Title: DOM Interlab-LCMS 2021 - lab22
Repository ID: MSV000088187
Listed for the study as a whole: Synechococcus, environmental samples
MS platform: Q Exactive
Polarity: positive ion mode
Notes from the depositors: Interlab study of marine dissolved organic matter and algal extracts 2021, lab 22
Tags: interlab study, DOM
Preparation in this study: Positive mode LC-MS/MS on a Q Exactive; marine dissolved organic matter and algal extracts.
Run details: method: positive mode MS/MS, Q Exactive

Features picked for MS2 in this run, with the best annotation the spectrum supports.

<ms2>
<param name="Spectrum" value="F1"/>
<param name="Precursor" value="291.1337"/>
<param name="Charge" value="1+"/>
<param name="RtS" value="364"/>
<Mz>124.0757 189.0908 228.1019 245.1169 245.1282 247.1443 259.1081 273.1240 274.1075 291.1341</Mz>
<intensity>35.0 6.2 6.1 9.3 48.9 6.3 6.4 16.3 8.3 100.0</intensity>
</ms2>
Ion formula C15H19N2O4+; adduct and structure open. Estimated probability 0.99.
Peaks: 124.0757 C7H10NO+ | 189.0908 C12H13O2+ | 228.1019 C14H14NO2+ | 245.1282 C14H17N2O2+ | 247.1443 C14H19N2O2+ | 259.1081 C14H15N2O3+ | 273.1240 C15H17N2O3+ | 274.1075 C15H16NO4+ | 291.1341 C15H19N2O4+ (precursor)

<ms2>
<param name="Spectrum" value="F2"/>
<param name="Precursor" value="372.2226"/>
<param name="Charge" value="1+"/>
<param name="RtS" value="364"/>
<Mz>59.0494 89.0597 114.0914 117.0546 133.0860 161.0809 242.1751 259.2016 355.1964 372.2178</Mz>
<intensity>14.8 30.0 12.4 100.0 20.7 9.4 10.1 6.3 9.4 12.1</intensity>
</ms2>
Ion formula C15H34NO9+; adduct and structure open. Class: Carboxylic acids and derivatives. Estimated probability 1.00.
Peaks: 59.0494 C3H7O+ | 89.0597 C4H9O2+ | 117.0546 C5H9O3+ | 133.0860 C6H13O3+ | 161.0809 C7H13O4+ | 242.1751 C13H24NO3+ | 355.1964 C15H31O9+

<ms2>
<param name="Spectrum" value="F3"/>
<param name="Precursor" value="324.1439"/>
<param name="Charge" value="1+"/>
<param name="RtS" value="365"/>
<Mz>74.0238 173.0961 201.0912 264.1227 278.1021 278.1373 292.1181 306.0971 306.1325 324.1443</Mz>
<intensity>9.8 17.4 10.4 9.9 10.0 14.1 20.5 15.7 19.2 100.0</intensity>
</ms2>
Ion formula C16H22NO6+; adduct and structure open. Estimated probability 1.00.
Peaks: 74.0238 C2H4NO2+ | 173.0961 C12H13O+ | 201.0912 C13H13O2+ | 264.1227 C14H18NO4+ | 278.1021 C14H16NO5+ | 292.1181 C15H18NO5+ | 306.1325 C16H20NO5+ | 324.1443 C16H22NO6+ (precursor)
